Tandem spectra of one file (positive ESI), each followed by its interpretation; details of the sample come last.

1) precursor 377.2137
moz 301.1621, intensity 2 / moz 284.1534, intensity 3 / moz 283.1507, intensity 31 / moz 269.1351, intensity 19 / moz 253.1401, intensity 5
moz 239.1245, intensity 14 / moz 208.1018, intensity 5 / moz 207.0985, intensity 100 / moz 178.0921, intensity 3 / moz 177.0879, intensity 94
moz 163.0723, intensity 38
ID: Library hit: COCN(CO)c1nc(N(COC)COC)nc(N(COC)COC)n1; C14H28N6O6; [M+H]+. RT = 262 s.
Peak assignments: 163.0723: C6H7N6+; 177.0879: C7H9N6+; 207.0985: C8H11N6O+ (C6H18O5 lost); 283.1507: C11H19N6O3+ (C3H10O3 lost); 301.1621: C11H21N6O4+ (C3H8O2 lost)

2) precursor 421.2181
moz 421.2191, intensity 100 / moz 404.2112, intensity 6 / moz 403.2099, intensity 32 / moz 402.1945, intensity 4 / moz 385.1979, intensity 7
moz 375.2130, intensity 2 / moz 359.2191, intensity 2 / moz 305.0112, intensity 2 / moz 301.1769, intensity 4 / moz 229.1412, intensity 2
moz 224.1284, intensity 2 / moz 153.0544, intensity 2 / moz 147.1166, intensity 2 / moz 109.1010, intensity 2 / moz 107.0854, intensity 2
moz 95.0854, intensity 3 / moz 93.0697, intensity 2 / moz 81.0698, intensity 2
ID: Ion C21H34NaO7+, likely [M+Na]+ of C21H34O7; structure open. RT = 264 s.
Peak assignments: 81.0698: C6H9+; 93.0697: C7H9+; 95.0854: C7H11+; 107.0854: C8H11+; 109.1010: C8H13+; 147.1166: C11H15+; 153.0544: C8H9O3+; 229.1412: C10H22NaO4+ (C11H12O3 lost); 301.1769: C17H26NaO3+ (C4H8O4 lost); 359.2191: C20H32NaO4+ (CH2O3 lost); 375.2130: C20H32NaO5+ (CH2O2 lost); 403.2099: C21H32NaO6+ (H2O lost); 421.2191: C21H34NaO7+ precursor

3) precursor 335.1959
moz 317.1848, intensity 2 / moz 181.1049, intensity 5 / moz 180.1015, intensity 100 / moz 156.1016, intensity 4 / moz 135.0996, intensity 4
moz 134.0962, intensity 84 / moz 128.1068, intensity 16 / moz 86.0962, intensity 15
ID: Ion C18H27N2O4+, likely [M+H]+ of C18H26N2O4; structure open. RT = 264 s.
Candidates for C18H26N2O4 [M+H]+, with the chance of each: Simplicilliumtide H, CCC(C)C(NC(C)=O)C(=O)N(C)C(Cc1ccccc1)C(=O)O (24%); CC(=O)NC(CC(C)C)C(=O)N(C)C(Cc1ccccc1)C(=O)O (in silico) (6%); none of these (70%)
Peak assignments: 86.0962: C5H12N+; 128.1068: C7H14NO+; 134.0962: C9H12N+; 180.1015: C10H14NO2+ (C8H13NO2 lost)

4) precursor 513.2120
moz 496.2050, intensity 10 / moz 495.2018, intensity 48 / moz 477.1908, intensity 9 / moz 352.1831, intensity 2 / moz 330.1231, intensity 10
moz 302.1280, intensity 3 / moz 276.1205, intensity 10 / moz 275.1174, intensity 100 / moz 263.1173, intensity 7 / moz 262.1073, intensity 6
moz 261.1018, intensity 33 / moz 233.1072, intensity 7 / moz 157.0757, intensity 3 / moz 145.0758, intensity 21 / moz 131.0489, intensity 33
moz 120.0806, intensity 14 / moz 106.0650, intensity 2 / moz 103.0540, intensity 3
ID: Ion C29H29N4O5+, likely [M+H]+ of C29H28N4O5; structure open. RT = 270 s.
Peak assignments: 120.0806: C8H10N+; 131.0489: C9H7O+; 145.0758: C9H9N2+; 233.1072: C16H13N2+; 261.1018: C17H13N2O+; 263.1173: C17H15N2O+; 275.1174: C18H15N2O+; 330.1231: C20H16N3O2+ (C9H13NO3 lost); 477.1908: C29H25N4O3+ (2 H2O lost); 495.2018: C29H27N4O4+ (H2O lost)

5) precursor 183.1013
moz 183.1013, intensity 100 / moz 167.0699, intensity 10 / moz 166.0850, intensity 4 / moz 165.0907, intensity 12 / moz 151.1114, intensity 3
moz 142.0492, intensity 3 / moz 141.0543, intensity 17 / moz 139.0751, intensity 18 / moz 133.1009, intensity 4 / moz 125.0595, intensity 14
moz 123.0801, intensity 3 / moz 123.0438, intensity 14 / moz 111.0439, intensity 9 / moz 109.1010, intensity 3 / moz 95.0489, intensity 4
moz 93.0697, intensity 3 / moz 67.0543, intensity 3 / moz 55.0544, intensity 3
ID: The ion is C10H15O3+. RT = 273 s.
Peak assignments: 55.0544: C4H7+ (C6H8O3 lost); 67.0543: C5H7+ (C5H8O3 lost); 93.0697: C7H9+ (C3H6O3 lost); 95.0489: C6H7O+ (C4H8O2 lost); 109.1010: C8H13+ (C2H2O3 lost); 111.0439: C6H7O2+ (C4H8O lost); 123.0438: C7H7O2+ (C3H8O lost); 123.0801: C8H11O+ (C2H4O2 lost); 125.0595: C7H9O2+ (C3H6O lost); 139.0751: C8H11O2+ (C2H4O lost); 141.0543: C7H9O3+ (C3H6 lost); 165.0907: C10H13O2+ (H2O lost); 167.0699: C9H11O3+ (CH4 lost); 183.1013: C10H15O3+ precursor

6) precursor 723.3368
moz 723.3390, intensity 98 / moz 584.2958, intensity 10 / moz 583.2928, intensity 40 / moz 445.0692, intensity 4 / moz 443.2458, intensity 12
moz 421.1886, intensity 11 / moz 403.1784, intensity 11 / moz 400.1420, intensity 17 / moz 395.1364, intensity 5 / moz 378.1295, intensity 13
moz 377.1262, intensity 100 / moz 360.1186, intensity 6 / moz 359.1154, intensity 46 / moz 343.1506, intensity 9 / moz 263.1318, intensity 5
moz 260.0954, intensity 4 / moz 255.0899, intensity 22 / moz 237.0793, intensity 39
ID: Not annotated. RT = 271 s

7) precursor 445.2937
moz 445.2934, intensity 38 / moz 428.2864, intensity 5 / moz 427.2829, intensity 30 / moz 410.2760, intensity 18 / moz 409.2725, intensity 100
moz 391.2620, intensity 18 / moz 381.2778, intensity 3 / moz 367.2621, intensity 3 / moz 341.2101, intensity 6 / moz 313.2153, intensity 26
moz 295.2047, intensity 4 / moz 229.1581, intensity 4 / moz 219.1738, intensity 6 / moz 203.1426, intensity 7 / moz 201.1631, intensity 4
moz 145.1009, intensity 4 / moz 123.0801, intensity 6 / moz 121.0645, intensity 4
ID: The ion is C27H41O5+. RT = 273 s.
Peak assignments: 121.0645: C8H9O+; 123.0801: C8H11O+; 201.1631: C15H21+; 203.1426: C14H19O+; 219.1738: C15H23O+; 295.2047: C21H27O+ (C6H14O4 lost); 313.2153: C21H29O2+ (C6H12O3 lost); 341.2101: C22H29O3+ (C5H12O2 lost); 391.2620: C27H35O2+ (3 H2O lost); 409.2725: C27H37O3+ (2 H2O lost); 427.2829: C27H39O4+ (H2O lost); 445.2934: C27H41O5+ precursor

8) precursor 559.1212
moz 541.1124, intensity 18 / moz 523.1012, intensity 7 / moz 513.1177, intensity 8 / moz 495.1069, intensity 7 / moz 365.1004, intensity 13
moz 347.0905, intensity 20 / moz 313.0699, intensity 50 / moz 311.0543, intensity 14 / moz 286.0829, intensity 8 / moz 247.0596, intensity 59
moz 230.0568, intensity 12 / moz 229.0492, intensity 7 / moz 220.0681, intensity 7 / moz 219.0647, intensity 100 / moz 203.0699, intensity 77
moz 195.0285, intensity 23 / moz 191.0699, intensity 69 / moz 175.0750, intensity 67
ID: The ion is C30H23O11+. RT = 263 s.
Peak assignments: 175.0750: C11H11O2+; 191.0699: C11H11O3+; 195.0285: C9H7O5+; 203.0699: C12H11O3+; 219.0647: C12H11O4+; 229.0492: C13H9O4+; 230.0568: C13H10O4+•; 247.0596: C13H11O5+; 311.0543: C17H11O6+; 313.0699: C17H13O6+; 347.0905: C21H15O5+; 365.1004: C21H17O6+ (C9H6O5 lost); 495.1069: C29H19O8+ (CH2O2 + H2O lost); 513.1177: C29H21O9+ (CH2O2 lost); 523.1012: C30H19O9+ (2 H2O lost); 541.1124: C30H21O10+ (H2O lost)

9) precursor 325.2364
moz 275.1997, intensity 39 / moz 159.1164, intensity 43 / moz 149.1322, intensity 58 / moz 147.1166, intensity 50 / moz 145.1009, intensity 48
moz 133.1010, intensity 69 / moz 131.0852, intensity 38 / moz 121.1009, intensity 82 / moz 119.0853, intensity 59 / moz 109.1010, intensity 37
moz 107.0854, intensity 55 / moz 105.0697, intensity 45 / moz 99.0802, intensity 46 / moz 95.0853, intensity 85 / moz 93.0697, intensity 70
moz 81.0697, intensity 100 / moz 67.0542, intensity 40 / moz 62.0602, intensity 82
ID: The ion is C19H33O4+. RT = 270 s.
Peak assignments: 67.0542: C5H7+; 81.0697: C6H9+; 93.0697: C7H9+; 95.0853: C7H11+; 99.0802: C6H11O+; 105.0697: C8H9+; 107.0854: C8H11+; 109.1010: C8H13+; 119.0853: C9H11+; 121.1009: C9H13+; 131.0852: C10H11+ (C9H22O4 lost); 133.1010: C10H13+ (C9H20O4 lost); 145.1009: C11H13+ (C8H20O4 lost); 147.1166: C11H15+ (C8H18O4 lost); 149.1322: C11H17+ (C8H16O4 lost); 159.1164: C12H15+ (C7H18O4 lost); 275.1997: C18H27O2+ (CH6O2 lost)

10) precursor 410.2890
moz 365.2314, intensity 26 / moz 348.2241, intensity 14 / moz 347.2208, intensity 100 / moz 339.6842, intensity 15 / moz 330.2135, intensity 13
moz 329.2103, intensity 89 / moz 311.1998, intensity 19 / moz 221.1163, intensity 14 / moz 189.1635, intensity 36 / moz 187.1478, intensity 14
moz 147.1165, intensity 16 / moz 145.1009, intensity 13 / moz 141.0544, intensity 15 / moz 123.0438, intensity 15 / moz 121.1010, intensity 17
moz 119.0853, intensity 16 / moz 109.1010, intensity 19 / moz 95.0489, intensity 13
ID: Ion C23H40NO5+, likely [M+NH4]+ of C23H36O5; structure open. Likely class: Prenol lipids. RT = 270 s.
Peak assignments: 95.0489: C6H7O+; 109.1010: C8H13+; 119.0853: C9H11+; 121.1010: C9H13+; 123.0438: C7H7O2+; 141.0544: C7H9O3+; 145.1009: C11H13+; 147.1165: C11H15+; 187.1478: C14H19+; 189.1635: C14H21+; 221.1163: C13H17O3+ (C10H23NO2 lost); 311.1998: C21H27O2+ (C2H13NO3 lost); 329.2103: C21H29O3+ (C2H11NO2 lost); 347.2208: C21H31O4+ (C2H9NO lost); 365.2314: C21H33O5+ (C2H7N lost)

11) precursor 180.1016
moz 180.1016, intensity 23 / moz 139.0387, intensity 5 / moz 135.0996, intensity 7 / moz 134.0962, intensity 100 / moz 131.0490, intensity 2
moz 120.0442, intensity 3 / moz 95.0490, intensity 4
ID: The ion is C10H14NO2+. Likely class: Carboxylic acids and derivatives. Possibly formed in the source. RT = 265 s.
Peak assignments: 95.0490: C6H7O+ (C4H7NO lost); 134.0962: C9H12N+ (CH2O2 lost); 180.1016: C10H14NO2+ precursor

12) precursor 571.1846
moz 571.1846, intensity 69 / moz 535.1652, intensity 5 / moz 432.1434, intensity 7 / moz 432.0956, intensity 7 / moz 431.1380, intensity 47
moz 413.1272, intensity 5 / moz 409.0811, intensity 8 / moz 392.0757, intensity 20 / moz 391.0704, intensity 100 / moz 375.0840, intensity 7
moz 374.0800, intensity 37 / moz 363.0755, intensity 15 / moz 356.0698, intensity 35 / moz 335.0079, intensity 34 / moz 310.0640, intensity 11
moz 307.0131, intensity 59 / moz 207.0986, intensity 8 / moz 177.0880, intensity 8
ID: Best formula C25H24F2N8O6 as [M+H]+; not identified further. RT = 272 s.
Peak assignments: 177.0880: C7H9N6+; 207.0986: C8H11N6O+; 535.1652: C25H21F2N8O4+ (2 H2O lost); 571.1846: C25H25F2N8O6+ precursor

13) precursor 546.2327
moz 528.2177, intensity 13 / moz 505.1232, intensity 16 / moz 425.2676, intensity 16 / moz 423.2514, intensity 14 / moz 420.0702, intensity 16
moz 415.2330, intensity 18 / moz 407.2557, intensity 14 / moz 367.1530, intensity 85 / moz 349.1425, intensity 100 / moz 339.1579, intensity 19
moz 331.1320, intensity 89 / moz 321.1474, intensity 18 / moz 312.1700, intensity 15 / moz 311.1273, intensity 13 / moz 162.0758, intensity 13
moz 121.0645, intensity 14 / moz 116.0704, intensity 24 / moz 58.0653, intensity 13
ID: The ion is C28H36NO10+. RT = 274 s.
Peak assignments: 58.0653: C3H8N+; 116.0704: C5H10NO2+; 121.0645: C8H9O+; 162.0758: C6H12NO4+; 311.1273: C19H19O4+; 321.1474: C21H21O3+; 339.1579: C21H23O4+; 349.1425: C22H21O4+ (C6H15NO6 lost); 367.1530: C22H23O5+ (C6H13NO5 lost); 415.2330: C24H33NO5+•

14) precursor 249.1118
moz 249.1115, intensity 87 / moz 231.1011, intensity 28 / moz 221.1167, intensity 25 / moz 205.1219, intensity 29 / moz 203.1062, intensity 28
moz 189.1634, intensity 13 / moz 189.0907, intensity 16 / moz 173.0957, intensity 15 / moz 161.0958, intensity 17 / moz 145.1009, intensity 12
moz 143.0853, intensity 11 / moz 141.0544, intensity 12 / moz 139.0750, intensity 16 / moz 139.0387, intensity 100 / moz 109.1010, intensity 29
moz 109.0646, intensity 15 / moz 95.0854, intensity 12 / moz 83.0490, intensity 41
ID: The ion is C14H17O4+. RT = 265 s.
Peak assignments: 83.0490: C5H7O+ (C9H10O3 lost); 95.0854: C7H11+ (C7H6O4 lost); 109.0646: C7H9O+ (C7H8O3 lost); 109.1010: C8H13+ (C6H4O4 lost); 139.0387: C7H7O3+ (C7H10O lost); 139.0750: C8H11O2+ (C6H6O2 lost); 141.0544: C7H9O3+ (C7H8O lost); 143.0853: C11H11+ (C3H6O4 lost); 145.1009: C11H13+ (C3H4O4 lost); 161.0958: C11H13O+ (C3H4O3 lost); 173.0957: C12H13O+ (C2H4O3 lost); 189.0907: C12H13O2+ (C2H4O2 lost); 203.1062: C13H15O2+ (CH2O2 lost); 205.1219: C13H17O2+ (CO2 lost); 221.1167: C13H17O3+ (CO lost); 231.1011: C14H15O3+ (H2O lost); 249.1115: C14H17O4+ precursor

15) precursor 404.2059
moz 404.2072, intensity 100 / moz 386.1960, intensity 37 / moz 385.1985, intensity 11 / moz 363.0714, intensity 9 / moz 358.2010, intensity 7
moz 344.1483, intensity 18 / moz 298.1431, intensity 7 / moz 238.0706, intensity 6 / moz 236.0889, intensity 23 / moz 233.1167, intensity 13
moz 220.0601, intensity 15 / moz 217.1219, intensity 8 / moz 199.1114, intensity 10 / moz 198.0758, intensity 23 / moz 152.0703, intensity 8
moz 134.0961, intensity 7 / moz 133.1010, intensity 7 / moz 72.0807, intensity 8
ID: Ion C22H30NO6+, likely [M+H]+ of C22H29NO6; structure open. RT = 264 s.
Peak assignments: 72.0807: C4H10N+; 133.1010: C10H13+; 134.0961: C9H12N+; 152.0703: C8H10NO2+; 198.0758: C9H12NO4+; 199.1114: C14H15O+; 217.1219: C14H17O2+ (C8H13NO4 lost); 220.0601: C11H10NO4+ (C11H20O2 lost); 233.1167: C14H17O3+ (C8H13NO3 lost); 238.0706: C11H12NO5+ (C11H18O lost); 298.1431: C18H20NO3+ (C4H10O3 lost); 344.1483: C19H22NO5+ (C3H8O lost); 358.2010: C21H28NO4+ (CH2O2 lost); 386.1960: C22H28NO5+ (H2O lost); 404.2072: C22H30NO6+ precursor

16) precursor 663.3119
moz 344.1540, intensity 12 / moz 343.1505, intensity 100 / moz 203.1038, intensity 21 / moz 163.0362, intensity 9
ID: The ion is C36H48NaO10+. RT = 271 s.
Peak assignments: 163.0362: C7H8NaO3+; 203.1038: C11H16NaO2+; 343.1505: C18H24NaO5+

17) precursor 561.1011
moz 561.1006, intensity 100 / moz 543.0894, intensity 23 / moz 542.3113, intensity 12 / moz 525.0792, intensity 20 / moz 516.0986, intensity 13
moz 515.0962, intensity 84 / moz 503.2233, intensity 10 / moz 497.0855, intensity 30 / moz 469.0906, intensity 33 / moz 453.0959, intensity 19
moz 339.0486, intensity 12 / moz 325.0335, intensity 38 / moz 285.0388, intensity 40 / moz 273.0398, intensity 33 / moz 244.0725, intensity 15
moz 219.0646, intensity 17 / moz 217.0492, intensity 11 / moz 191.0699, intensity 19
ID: Ion C29H21O12+, likely [M+H]+ of C29H20O12; structure open. RT = 266 s.
Candidates for C29H20O12 [M+H]+, with the chance of each: Alternarlactone B, COc1cc(O)c2c(c1)C1=CC(=O)C3(O)Oc4c(O)cc5oc(=O)c6c(O)cc(OC)cc6c5c4C3C1(C)OC2=O (11%); Verrulactone E, COc1cc(O)c2c(c1)C1=CC(=O)C3(O)c4c(OC)cc(O)c5c(=O)oc6cc(O)c(O)c(c6c45)C3C1(C)OC2=O (5%); none of these (84%)
Peak assignments: 191.0699: C11H11O3+; 217.0492: C12H9O4+; 219.0646: C12H11O4+; 244.0725: C14H12O4+•; 273.0398: C14H9O6+; 285.0388: C15H9O6+; 325.0335: C17H9O7+; 339.0486: C18H11O7+; 453.0959: C27H17O7+ (C2H4O5 lost); 469.0906: C27H17O8+ (C2H4O4 lost); 497.0855: C28H17O9+ (CH2O2 + H2O lost); 515.0962: C28H19O10+ (CH2O2 lost); 525.0792: C29H17O10+ (2 H2O lost); 543.0894: C29H19O11+ (H2O lost); 561.1006: C29H21O12+ precursor

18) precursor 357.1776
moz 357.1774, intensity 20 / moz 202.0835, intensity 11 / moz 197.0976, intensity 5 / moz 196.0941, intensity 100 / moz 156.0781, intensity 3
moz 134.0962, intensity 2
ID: Ion C18H26N2NaO4+, likely [M+Na]+ of C18H26N2O4; structure open. Likely class: Carboxylic acids and derivatives. RT = 265 s.
Candidates for C18H26N2O4 [M+Na]+, with the chance of each: Simplicilliumtide H, CCC(C)C(NC(C)=O)C(=O)N(C)C(Cc1ccccc1)C(=O)O (28%); CC(=O)NC(CC(C)C)C(=O)N(C)C(Cc1ccccc1)C(=O)O (in silico) (10%); CC(NC(=O)C(C)(C)C)C(=O)N(C)C(Cc1ccccc1)C(=O)O (6%); none of these (56%)
Peak assignments: 196.0941: C8H15NNaO3+ (C10H11NO lost); 202.0835: C10H13NNaO2+ (C8H13NO2 lost); 357.1774: C18H26N2NaO4+ precursor

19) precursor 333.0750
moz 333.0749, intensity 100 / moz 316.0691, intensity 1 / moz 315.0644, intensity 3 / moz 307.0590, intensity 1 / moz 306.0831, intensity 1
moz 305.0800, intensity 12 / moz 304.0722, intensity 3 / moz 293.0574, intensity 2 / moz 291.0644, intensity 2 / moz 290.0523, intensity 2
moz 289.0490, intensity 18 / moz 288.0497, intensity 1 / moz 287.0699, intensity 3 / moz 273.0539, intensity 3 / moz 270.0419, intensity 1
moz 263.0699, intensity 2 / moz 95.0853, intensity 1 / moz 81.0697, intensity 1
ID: The ion is C20H13O5+. RT = 268 s.
Peak assignments: 263.0699: C17H11O3+ (C3H2O2 lost); 287.0699: C19H11O3+ (CH2O2 lost); 291.0644: C18H11O4+ (C2H2O lost); 304.0722: C19H12O4+•; 305.0800: C19H13O4+ (CO lost); 315.0644: C20H11O4+ (H2O lost); 333.0749: C20H13O5+ precursor

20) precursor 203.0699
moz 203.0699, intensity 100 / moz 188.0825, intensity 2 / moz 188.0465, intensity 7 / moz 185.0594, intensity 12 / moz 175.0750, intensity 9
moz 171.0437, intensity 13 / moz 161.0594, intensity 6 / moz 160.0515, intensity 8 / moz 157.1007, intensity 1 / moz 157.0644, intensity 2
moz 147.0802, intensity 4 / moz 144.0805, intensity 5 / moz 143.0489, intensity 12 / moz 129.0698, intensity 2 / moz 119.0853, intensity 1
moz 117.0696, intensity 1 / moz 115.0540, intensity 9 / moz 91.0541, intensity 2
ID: The ion is C12H11O3+. RT = 263 s.
Peak assignments: 91.0541: C7H7+ (C5H4O3 lost); 115.0540: C9H7+ (C3H4O3 lost); 117.0696: C9H9+ (C3H2O3 lost); 119.0853: C9H11+ (C3O3 lost); 129.0698: C10H9+ (C2H2O3 lost); 143.0489: C10H7O+ (C2H4O2 lost); 147.0802: C10H11O+ (C2O2 lost); 157.0644: C11H9O+ (CH2O2 lost); 160.0515: C10H8O2+•; 161.0594: C10H9O2+ (C2H2O lost); 171.0437: C11H7O2+ (CH4O lost); 175.0750: C11H11O2+ (CO lost); 185.0594: C12H9O2+ (H2O lost); 188.0465: C11H8O3+•; 203.0699: C12H11O3+ precursor

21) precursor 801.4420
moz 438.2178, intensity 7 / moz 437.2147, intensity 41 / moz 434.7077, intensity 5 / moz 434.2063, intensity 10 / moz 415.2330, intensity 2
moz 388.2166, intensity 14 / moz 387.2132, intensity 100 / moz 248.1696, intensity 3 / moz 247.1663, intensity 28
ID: Unknown. RT = 274 s

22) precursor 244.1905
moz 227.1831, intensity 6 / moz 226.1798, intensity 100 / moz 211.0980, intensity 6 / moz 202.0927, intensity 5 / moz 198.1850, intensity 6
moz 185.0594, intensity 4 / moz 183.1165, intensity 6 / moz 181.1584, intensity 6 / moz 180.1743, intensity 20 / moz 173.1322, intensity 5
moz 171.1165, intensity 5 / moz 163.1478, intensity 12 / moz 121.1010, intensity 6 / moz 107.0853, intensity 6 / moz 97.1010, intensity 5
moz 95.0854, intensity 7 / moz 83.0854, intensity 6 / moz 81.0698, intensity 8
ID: Ion C13H26NO3+, likely [M+H]+ of C13H25NO3; structure open. Likely class: Fatty Acyls. RT = 273 s.
Candidates for C13H25NO3 [M+H]+, with the chance of each: 13-amino-13-oxotridecanoic acid, NC(=O)CCCCCCCCCCCC(=O)O (in silico) (21%); none of these (79%)
Peak assignments: 81.0698: C6H9+ (C7H17NO3 lost); 83.0854: C6H11+ (C7H15NO3 lost); 95.0854: C7H11+ (C6H15NO3 lost); 97.1010: C7H13+ (C6H13NO3 lost); 107.0853: C8H11+ (C5H15NO3 lost); 121.1010: C9H13+ (C4H13NO3 lost); 163.1478: C12H19+ (CH7NO3 lost); 173.1322: C13H17+ (H9NO3 lost); 180.1743: C12H22N+ (CH2O2 + H2O lost); 181.1584: C12H21O+ (CH5NO2 lost); 198.1850: C12H24NO+ (CH2O2 lost); 226.1798: C13H24NO2+ (H2O lost)

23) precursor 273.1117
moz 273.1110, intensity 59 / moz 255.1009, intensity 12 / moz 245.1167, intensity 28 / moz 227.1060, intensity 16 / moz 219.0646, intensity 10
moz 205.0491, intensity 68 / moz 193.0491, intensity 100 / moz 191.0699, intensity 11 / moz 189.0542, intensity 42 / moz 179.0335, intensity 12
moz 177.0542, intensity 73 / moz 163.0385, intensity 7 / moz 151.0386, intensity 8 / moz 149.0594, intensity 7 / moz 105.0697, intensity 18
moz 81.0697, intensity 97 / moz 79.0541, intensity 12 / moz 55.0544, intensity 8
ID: The ion is C16H17O4+. RT = 264 s.
Peak assignments: 55.0544: C4H7+; 79.0541: C6H7+ (C10H10O4 lost); 81.0697: C6H9+ (C10H8O4 lost); 105.0697: C8H9+ (C8H8O4 lost); 149.0594: C9H9O2+ (C7H8O2 lost); 151.0386: C8H7O3+ (C8H10O lost); 163.0385: C9H7O3+ (C7H10O lost); 177.0542: C10H9O3+ (C6H8O lost); 179.0335: C9H7O4+ (C7H10 lost); 189.0542: C11H9O3+ (C5H8O lost); 191.0699: C11H11O3+ (C5H6O lost); 193.0491: C10H9O4+ (C6H8 lost); 205.0491: C11H9O4+ (C5H8 lost); 219.0646: C12H11O4+ (C4H6 lost); 227.1060: C15H15O2+ (CH2O2 lost); 245.1167: C15H17O3+ (CO lost); 255.1009: C16H15O3+ (H2O lost); 273.1110: C16H17O4+ precursor

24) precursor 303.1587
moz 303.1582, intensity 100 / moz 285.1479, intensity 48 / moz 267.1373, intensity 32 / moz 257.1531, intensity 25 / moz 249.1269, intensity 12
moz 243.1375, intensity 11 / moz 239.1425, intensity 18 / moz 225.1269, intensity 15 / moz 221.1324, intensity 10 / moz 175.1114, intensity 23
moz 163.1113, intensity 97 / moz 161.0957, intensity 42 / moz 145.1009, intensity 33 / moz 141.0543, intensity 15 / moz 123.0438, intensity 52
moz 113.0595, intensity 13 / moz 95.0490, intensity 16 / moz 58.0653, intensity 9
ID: The ion is C18H23O4+. RT = 270 s.
Peak assignments: 95.0490: C6H7O+; 113.0595: C6H9O2+ (C12H14O2 lost); 123.0438: C7H7O2+ (C11H16O2 lost); 141.0543: C7H9O3+ (C11H14O lost); 145.1009: C11H13+ (C7H10O4 lost); 161.0957: C11H13O+ (C7H10O3 lost); 163.1113: C11H15O+ (C7H8O3 lost); 175.1114: C12H15O+ (C6H8O3 lost); 221.1324: C17H17+ (CH6O4 lost); 225.1269: C16H17O+ (C2H6O3 lost); 239.1425: C17H19O+ (CH2O2 + H2O lost); 243.1375: C16H19O2+ (C2H4O2 lost); 249.1269: C18H17O+ (3 H2O lost); 257.1531: C17H21O2+ (CH2O2 lost); 267.1373: C18H19O2+ (2 H2O lost); 285.1479: C18H21O3+ (H2O lost); 303.1582: C18H23O4+ precursor

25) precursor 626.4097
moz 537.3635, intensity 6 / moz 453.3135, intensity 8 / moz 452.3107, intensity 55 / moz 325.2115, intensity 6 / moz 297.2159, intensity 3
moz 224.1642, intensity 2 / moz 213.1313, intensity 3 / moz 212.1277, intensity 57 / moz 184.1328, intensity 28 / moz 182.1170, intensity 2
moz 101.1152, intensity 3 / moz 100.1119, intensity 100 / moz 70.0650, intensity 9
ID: Ion C31H56N5O8+, likely [M+H]+ of C31H55N5O8; structure open. RT = 276 s.
Peak assignments: 70.0650: C4H8N+; 100.1119: C6H14N+; 184.1328: C10H18NO2+; 212.1277: C11H18NO3+; 325.2115: C17H29N2O4+; 452.3107: C24H42N3O5+ (C7H14N2O3 lost); 537.3635: C28H49N4O6+ (C3H7NO2 lost)

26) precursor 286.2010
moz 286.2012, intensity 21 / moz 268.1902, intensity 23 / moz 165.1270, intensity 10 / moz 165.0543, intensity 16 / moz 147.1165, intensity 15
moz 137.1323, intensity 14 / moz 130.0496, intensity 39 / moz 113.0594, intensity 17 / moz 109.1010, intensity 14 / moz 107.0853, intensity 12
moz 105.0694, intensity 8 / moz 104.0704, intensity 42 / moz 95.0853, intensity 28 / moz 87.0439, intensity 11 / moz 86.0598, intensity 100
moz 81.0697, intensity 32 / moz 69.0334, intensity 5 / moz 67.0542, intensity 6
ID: The ion is C15H28NO4+. RT = 264 s.
Peak assignments: 67.0542: C5H7+; 69.0334: C4H5O+; 81.0697: C6H9+; 86.0598: C4H8NO+; 87.0439: C4H7O2+ (C11H21NO2 lost); 95.0853: C7H11+ (C8H17NO4 lost); 104.0704: C4H10NO2+ (C11H18O2 lost); 105.0694: C8H9+ (C7H19NO4 lost); 107.0853: C8H11+ (C7H17NO4 lost); 109.1010: C8H13+ (C7H15NO4 lost); 113.0594: C6H9O2+ (C9H19NO2 lost); 130.0496: C5H8NO3+ (C10H20O lost); 137.1323: C10H17+ (C5H11NO4 lost); 147.1165: C11H15+ (C4H13NO4 lost); 165.1270: C11H17O+ (C4H11NO3 lost); 268.1902: C15H26NO3+ (H2O lost); 286.2012: C15H28NO4+ precursor

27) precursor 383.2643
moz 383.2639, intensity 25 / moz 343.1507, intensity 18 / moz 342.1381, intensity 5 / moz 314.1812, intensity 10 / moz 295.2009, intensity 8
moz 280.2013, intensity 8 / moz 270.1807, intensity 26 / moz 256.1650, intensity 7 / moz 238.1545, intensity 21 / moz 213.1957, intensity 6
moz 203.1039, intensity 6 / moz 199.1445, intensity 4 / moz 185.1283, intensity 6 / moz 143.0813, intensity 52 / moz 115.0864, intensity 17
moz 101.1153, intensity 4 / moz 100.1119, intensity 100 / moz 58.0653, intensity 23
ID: Ion C19H35N4O4+, likely [M+H]+ of C19H34N4O4; structure open. Likely class: Carboxylic acids and derivatives. RT = 269 s.
Peak assignments: 58.0653: C3H8N+; 100.1119: C6H14N+; 115.0864: C5H11N2O+; 143.0813: C6H11N2O2+; 185.1283: C9H17N2O2+ (C10H18N2O2 lost); 199.1445: C10H19N2O2+ (C9H16N2O2 lost); 213.1957: C12H25N2O+ (C7H10N2O3 lost); 238.1545: C12H20N3O2+ (C7H15NO2 lost); 256.1650: C12H22N3O3+ (C7H13NO lost); 270.1807: C13H24N3O3+ (C6H11NO lost); 280.2013: C15H26N3O2+ (C4H9NO2 lost); 295.2009: C16H27N2O3+ (C3H8N2O lost); 383.2639: C19H35N4O4+ precursor

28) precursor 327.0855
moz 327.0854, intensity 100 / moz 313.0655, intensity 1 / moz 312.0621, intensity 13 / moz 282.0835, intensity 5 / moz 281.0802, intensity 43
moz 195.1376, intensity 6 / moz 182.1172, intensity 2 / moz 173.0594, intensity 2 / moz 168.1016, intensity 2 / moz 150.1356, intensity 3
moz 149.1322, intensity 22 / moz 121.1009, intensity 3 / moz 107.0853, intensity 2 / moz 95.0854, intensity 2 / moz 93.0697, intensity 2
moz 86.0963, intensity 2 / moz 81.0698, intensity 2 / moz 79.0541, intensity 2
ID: Ion C18H15O6+, likely [M+H]+ of C18H14O6; structure open. RT = 266 s.
Peak assignments: 81.0698: C6H9+; 93.0697: C7H9+; 173.0594: C11H9O2+ (C7H6O4 lost); 281.0802: C17H13O4+ (CH2O2 lost); 312.0621: C17H12O6+•; 327.0854: C18H15O6+ precursor

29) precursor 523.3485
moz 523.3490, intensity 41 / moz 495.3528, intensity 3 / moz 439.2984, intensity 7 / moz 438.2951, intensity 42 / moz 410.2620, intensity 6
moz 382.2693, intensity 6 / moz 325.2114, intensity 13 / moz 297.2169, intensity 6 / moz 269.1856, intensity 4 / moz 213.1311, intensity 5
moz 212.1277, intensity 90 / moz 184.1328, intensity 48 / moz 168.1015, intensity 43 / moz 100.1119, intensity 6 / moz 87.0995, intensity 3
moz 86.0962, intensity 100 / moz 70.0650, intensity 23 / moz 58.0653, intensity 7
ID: Ion C27H47N4O6+, likely [M+H]+ of C27H46N4O6; structure open. Likely class: Peptidomimetics. RT = 264 s.
Peak assignments: 58.0653: C3H8N+; 70.0650: C4H8N+; 86.0962: C5H12N+; 100.1119: C6H14N+; 168.1015: C9H14NO2+; 184.1328: C10H18NO2+; 212.1277: C11H18NO3+; 297.2169: C16H29N2O3+; 325.2114: C17H29N2O4+ (C10H18N2O2 lost); 382.2693: C20H36N3O4+ (C7H11NO2 lost); 438.2951: C23H40N3O5+ (C4H7NO lost); 523.3490: C27H47N4O6+ precursor

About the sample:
MS platform: Q Exactive
Run type: pooled QC
Method: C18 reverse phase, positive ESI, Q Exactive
Data set: Chemical and Genetic Fungal Diversity
